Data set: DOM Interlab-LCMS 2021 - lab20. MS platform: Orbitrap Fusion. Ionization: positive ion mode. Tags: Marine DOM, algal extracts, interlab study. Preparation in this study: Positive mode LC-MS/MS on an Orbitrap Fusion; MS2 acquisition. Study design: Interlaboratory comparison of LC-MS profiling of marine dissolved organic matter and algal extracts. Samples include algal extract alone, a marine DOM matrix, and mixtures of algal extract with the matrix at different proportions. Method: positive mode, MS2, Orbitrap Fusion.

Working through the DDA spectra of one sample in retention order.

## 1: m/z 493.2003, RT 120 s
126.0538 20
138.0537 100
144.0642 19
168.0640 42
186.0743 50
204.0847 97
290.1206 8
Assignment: Likely formula C20H32N2O12 ([M+H]+, ion C20H33N2O12+). Class: Organooxygen compounds. (p = 0.93).
Assigned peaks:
  126.0538: C6H8NO2+
  138.0537: C7H8NO2+
  144.0642: C6H10NO3+
  168.0640: C8H10NO3+
  186.0743: C8H12NO4+
  204.0847: C8H14NO5+
  290.1206: C12H20NO7+

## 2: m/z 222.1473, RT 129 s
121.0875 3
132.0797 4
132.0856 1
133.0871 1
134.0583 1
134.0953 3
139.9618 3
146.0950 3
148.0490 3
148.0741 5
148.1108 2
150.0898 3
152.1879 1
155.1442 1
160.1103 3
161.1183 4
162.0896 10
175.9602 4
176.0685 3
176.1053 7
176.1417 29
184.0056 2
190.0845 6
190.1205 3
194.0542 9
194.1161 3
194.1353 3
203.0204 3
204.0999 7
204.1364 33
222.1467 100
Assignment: The ion is C13H20NO2+. (p = 0.97).
Assigned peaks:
  132.0797: C9H10N+
  134.0583: C8H8NO+
  134.0953: C9H12N+
  146.0950: C10H12N+
  148.0741: C9H10NO+
  148.1108: C10H14N+
  150.0898: C9H12NO+
  160.1103: C11H14N+
  161.1183: C11H15N+•
  162.0896: C10H12NO+
  176.1053: C11H14NO+
  176.1417: C12H18N+
  190.1205: C12H16NO+
  194.1161: C11H16NO2+
  204.1364: C13H18NO+
  222.1467: C13H20NO2+ (precursor)

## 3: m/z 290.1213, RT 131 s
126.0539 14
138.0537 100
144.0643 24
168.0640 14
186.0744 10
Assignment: The ion is C12H20NO7+. Class: Organooxygen compounds. (p = 1.00).
Assigned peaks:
  126.0539: C6H8NO2+
  138.0537: C7H8NO2+
  144.0643: C6H10NO3+
  168.0640: C8H10NO3+
  186.0744: C8H12NO4+

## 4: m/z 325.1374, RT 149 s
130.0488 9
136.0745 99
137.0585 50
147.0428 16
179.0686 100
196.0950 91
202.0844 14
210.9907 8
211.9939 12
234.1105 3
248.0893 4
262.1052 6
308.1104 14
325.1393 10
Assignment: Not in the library, but it fragments like Glutamyltyrosine (NC(CCC(O)=NC(Cc1ccc(O)cc1)C(=O)O)C(=O)O) offset by +14.0157 = +CH2. Likely C15H20N2O6, observed as [M+H]+. Suggests one more CH2 (methylated form or homolog). The link is tentative.
Assigned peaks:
  130.0488: C5H8NO3+
  136.0745: C8H10NO+
  137.0585: C8H9O2+
  147.0428: C9H7O2+
  179.0686: C10H11O3+
  196.0950: C10H14NO3+
  202.0844: C12H12NO2+
  248.0893: C13H14NO4+
  262.1052: C14H16NO4+
  308.1104: C15H18NO6+
  325.1393: C15H21N2O6+ (precursor)

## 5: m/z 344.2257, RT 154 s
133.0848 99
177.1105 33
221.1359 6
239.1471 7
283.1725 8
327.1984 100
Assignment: Best structure, with high confidence: heptaethylene glycol, OCCOCCOCCOCCOCCOCCOCCO (C14H30O8, [M+NH4]+). (p = 0.99).
Chance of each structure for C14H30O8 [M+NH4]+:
  heptaethylene glycol, OCCOCCOCCOCCOCCOCCOCCO 0.99
  something else 0.01
Assigned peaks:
  133.0848: C6H13O3+ from *CCOCCOCCO
  177.1105: C8H17O4+ from *CCOCCOCCOCCO
  239.1471: C10H23O6+ from *OCCOCCOCCOCCOCCO
  283.1725: C12H27O7+ from *OCCOCCOCCOCCOCCOCCO
  327.1984: C14H31O8+

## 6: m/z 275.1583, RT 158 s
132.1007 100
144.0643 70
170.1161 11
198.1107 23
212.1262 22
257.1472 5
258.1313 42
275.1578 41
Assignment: Likely formula C12H22N2O5 ([M+H]+, ion C12H23N2O5+). Class: Carboxylic acids and derivatives. (p = 1.00).
Assigned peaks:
  132.1007: C6H14NO2+
  144.0643: C6H10NO3+
  170.1161: C9H16NO2+
  198.1107: C10H16NO3+
  212.1262: C11H18NO3+
  257.1472: C12H21N2O4+
  258.1313: C12H20NO5+
  275.1578: C12H23N2O5+ (precursor)

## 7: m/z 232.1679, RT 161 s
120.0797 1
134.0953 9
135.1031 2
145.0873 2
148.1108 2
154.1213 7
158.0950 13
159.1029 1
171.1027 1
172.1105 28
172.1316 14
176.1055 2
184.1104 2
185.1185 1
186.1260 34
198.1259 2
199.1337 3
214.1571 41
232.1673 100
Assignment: The ion is C15H22NO+. (p = 0.99).
Assigned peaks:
  134.0953: C9H12N+
  148.1108: C10H14N+
  154.1213: C9H16NO+
  158.0950: C11H12N+
  172.1105: C12H14N+
  176.1055: C11H14NO+
  184.1104: C13H14N+
  186.1260: C13H16N+
  198.1259: C14H16N+
  214.1571: C15H20N+
  232.1673: C15H22NO+ (precursor)

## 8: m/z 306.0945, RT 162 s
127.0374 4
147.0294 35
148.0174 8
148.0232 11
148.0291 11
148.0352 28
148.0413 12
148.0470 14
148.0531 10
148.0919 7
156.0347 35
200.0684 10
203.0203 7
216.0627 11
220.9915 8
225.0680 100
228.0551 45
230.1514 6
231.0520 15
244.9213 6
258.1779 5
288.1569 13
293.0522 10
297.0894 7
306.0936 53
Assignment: No confident match or formula.
